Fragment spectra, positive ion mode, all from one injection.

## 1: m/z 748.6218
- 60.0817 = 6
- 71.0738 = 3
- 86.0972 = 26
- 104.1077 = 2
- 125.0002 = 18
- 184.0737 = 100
Level 3: PC O-34:0 | C42H86NO7P | [M+H]+. Observed at 6.8 min. Collision energy 40.
Peak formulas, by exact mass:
  184.0737: C5H15NO4P+
  125.0002: C2H6O4P+
  86.0972: C5H12N+
  60.0817: C3H10N+

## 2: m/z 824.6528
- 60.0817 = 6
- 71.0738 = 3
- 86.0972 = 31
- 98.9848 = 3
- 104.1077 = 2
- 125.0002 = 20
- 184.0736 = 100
[M+H]+ of PC O-40:4, C48H90NO7P (rule-based lipid annotation). Observed at 6.8 min. Collision energy 40.
Peak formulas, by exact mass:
  184.0736: C5H15NO4P+
  125.0002: C2H6O4P+
  86.0972: C5H12N+
  60.0817: C3H10N+

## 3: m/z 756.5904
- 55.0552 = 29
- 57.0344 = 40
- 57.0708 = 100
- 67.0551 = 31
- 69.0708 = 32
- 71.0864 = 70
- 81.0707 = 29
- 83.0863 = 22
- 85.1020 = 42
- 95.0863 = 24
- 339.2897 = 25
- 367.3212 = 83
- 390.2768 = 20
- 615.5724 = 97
The ion is C43H83NO7P+. Observed at 6.8 min. Collision energy 40.
Peak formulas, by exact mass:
  95.0863: C7H11+
  85.1020: C6H13+
  83.0863: C6H11+
  81.0707: C6H9+
  71.0864: C5H11+
  69.0708: C5H9+
  67.0551: C5H7+
  57.0708: C4H9+
  57.0344: C3H5O+
  55.0552: C4H7+

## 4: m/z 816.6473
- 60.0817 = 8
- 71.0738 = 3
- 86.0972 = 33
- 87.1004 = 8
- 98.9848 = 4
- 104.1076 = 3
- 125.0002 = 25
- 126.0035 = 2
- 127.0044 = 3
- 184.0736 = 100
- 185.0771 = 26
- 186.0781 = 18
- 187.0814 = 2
Lipid PC 38:1 (C46H90NO8P, [M+H]+); chains and positions are not fixed. Observed at 6.8 min. Collision energy 40.
Peak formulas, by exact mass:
  186.0781: C8H12NO4+
  184.0736: C5H15NO4P+
  125.0002: C2H6O4P+
  86.0972: C5H12N+
  60.0817: C3H10N+

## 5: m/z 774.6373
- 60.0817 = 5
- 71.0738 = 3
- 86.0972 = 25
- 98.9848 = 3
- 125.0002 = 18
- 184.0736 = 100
ether phosphatidylcholine; PC O-36:1; C44H88NO7P; [M+H]+. Observed at 6.8 min. Collision energy 40.
Peak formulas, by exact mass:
  184.0736: C5H15NO4P+
  125.0002: C2H6O4P+
  86.0972: C5H12N+
  60.0817: C3H10N+

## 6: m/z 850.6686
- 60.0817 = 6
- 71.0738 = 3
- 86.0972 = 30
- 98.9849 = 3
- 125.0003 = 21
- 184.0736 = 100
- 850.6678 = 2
ether phosphatidylcholine; PC O-42:5; C50H92NO7P; [M+H]+. Observed at 6.8 min. Collision energy 40.
Peak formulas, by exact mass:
  850.6678: precursor
  184.0736: C5H15NO4P+
  125.0003: C2H6O4P+
  86.0972: C5H12N+
  60.0817: C3H10N+

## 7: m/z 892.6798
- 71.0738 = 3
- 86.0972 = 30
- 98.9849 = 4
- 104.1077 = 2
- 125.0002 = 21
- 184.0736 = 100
Level 3: PC 44:5 | C52H94NO8P | [M+H]+. Observed at 6.8 min. Collision energy 40.
Peak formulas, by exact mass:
  184.0736: C5H15NO4P+
  125.0002: C2H6O4P+
  98.9849: H4O4P+
  86.0972: C5H12N+

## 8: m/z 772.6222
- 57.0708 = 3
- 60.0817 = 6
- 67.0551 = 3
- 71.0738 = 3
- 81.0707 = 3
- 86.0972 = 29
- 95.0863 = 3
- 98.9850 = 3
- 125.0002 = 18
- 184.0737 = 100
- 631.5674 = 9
Lipid: PC O-36:2 (C44H86NO7P, [M+H]+). Observed at 6.8 min. Collision energy 40.
Peak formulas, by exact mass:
  184.0737: C5H15NO4P+
  125.0002: C2H6O4P+
  86.0972: C5H12N+
  60.0817: C3H10N+

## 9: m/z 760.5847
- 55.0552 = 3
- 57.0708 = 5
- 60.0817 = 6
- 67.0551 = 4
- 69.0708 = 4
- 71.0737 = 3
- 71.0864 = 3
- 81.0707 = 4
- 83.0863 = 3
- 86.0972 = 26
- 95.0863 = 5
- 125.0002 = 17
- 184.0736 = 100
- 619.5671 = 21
The ion is C42H83NO8P+. Observed at 6.9 min. Collision energy 40.
Peak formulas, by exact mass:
  184.0736: C5H15NO4P+
  125.0002: C2H6O4P+
  95.0863: C7H11+
  86.0972: C5H12N+
  81.0707: C6H9+
  69.0708: C5H9+
  60.0817: C3H10N+
  57.0708: C4H9+

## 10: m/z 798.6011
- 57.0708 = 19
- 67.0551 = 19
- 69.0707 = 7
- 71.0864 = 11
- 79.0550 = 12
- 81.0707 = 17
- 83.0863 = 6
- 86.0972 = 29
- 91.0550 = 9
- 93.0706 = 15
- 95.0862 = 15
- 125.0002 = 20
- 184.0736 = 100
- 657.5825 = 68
The ion is C45H85NO8P+. Observed at 6.9 min. Collision energy 40.
Peak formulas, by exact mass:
  184.0736: C5H15NO4P+
  125.0002: C2H6O4P+
  95.0862: C7H11+
  93.0706: C7H9+
  91.0550: C7H7+
  86.0972: C5H12N+
  83.0863: C6H11+
  81.0707: C6H9+
  79.0550: C6H7+
  71.0864: C5H11+
  69.0707: C5H9+
  67.0551: C5H7+
  57.0708: C4H9+

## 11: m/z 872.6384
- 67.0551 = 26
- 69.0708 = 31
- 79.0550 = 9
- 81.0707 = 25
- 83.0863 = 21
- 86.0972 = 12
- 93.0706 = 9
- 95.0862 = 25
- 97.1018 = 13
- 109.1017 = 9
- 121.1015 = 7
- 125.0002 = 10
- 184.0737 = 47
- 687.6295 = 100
[M+H]+ of PS 42:2, C48H90NO10P (rule-based lipid annotation). Observed at 6.9 min. Collision energy 40.
Peak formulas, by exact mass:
  121.1015: C9H13+
  109.1017: C8H13+
  97.1018: C7H13+
  95.0862: C7H11+
  93.0706: C7H9+
  83.0863: C6H11+
  81.0707: C6H9+
  79.0550: C6H7+
  69.0708: C5H9+
  67.0551: C5H7+

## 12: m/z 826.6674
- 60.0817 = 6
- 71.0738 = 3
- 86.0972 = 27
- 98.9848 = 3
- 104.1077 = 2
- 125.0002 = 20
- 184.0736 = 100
Lipid: PC O-40:3 (C48H92NO7P, [M+H]+). Sum composition; the individual chains are not resolved. Observed at 6.9 min. Collision energy 40.
Peak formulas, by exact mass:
  184.0736: C5H15NO4P+
  125.0002: C2H6O4P+
  86.0972: C5H12N+
  60.0817: C3H10N+

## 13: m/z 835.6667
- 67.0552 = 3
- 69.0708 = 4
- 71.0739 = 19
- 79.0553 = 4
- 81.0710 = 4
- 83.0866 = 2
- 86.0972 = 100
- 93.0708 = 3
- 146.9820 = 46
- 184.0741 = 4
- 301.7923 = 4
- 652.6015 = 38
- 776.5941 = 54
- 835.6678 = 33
Lipid SM 42:2;O2 (C47H93N2O6P, [M+Na]+); chains and positions are not fixed. Observed at 6.9 min. Collision energy 40.
Peak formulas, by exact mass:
  835.6678: precursor
  86.0972: C5H12N+
  69.0708: C5H9+

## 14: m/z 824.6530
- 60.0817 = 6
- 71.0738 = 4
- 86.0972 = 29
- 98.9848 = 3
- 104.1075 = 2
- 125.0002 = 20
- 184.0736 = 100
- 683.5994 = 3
Lipid: PC O-40:4 (C48H90NO7P, [M+H]+). Observed at 6.9 min. Collision energy 40.
Peak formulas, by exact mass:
  184.0736: C5H15NO4P+
  125.0002: C2H6O4P+
  86.0972: C5H12N+
  60.0817: C3H10N+

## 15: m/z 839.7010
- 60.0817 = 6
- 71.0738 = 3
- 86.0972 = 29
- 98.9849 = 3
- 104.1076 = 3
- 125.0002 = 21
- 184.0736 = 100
Lipid: SM 44:3;O2 (C49H95N2O6P, [M+H]+). Observed at 6.9 min. Collision energy 40.
Peak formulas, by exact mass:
  184.0736: C5H15NO4P+
  125.0002: C2H6O4P+
  86.0972: C5H12N+
  60.0817: C3H10N+

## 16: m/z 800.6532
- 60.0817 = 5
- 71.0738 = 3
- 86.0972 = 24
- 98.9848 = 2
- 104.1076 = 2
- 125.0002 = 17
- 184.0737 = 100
Level 3: PC O-38:2 | C46H90NO7P | [M+H]+. Observed at 6.9 min. Collision energy 40.
Peak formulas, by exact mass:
  184.0737: C5H15NO4P+
  125.0002: C2H6O4P+
  86.0972: C5H12N+
  60.0817: C3H10N+

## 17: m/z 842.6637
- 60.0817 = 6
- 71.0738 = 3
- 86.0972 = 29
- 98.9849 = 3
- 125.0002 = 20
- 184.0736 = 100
Lipid: PC 40:2 (C48H92NO8P, [M+H]+). Observed at 6.9 min. Collision energy 40.
Peak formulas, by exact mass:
  184.0736: C5H15NO4P+
  125.0002: C2H6O4P+
  86.0972: C5H12N+
  60.0817: C3H10N+

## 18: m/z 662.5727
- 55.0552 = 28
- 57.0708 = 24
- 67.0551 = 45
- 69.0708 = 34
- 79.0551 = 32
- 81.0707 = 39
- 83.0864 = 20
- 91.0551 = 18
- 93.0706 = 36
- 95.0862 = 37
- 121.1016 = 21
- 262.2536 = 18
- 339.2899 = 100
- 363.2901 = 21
Level 3: DG 18:1_20:3 | C41H72O5 | [M+NH4]+. Observed at 6.9 min. Collision energy 40.
Peak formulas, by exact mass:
  262.2536: C18H32N+
  121.1016: C9H13+
  95.0862: C7H11+
  93.0706: C7H9+
  91.0551: C7H7+
  83.0864: C6H11+
  81.0707: C6H9+
  79.0551: C6H7+
  69.0708: C5H9+
  67.0551: C5H7+
  57.0708: C4H9+
  55.0552: C4H7+

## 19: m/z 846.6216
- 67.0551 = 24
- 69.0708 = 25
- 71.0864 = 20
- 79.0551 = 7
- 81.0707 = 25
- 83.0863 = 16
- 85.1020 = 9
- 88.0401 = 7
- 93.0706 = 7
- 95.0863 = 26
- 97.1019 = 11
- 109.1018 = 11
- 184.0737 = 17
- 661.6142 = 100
Lipid: PS 40:1 (C46H88NO10P, [M+H]+). Observed at 6.9 min. Collision energy 40.
Peak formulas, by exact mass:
  109.1018: C8H13+
  97.1019: C7H13+
  95.0863: C7H11+
  93.0706: C7H9+
  88.0401: C3H6NO2+
  85.1020: C6H13+
  83.0863: C6H11+
  81.0707: C6H9+
  79.0551: C6H7+
  71.0864: C5H11+
  69.0708: C5H9+
  67.0551: C5H7+

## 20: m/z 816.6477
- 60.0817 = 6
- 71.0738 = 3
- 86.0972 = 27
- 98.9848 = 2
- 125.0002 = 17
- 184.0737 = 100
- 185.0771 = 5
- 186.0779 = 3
Level 3: PC 38:1 | C46H90NO8P | [M+H]+. Observed at 6.9 min. Collision energy 40.
Peak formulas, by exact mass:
  184.0737: C5H15NO4P+
  125.0002: C2H6O4P+
  86.0972: C5H12N+
  60.0817: C3H10N+

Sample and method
Source: Homo sapiens; Rickettsia parkeri
Mass spectrometer: Thermo Q Exactive HF hybrid Orbitrap
Material: A549 cells
Strain: A549
Time: 4 days
Treatment: Rickettsia parkeri infection
Title: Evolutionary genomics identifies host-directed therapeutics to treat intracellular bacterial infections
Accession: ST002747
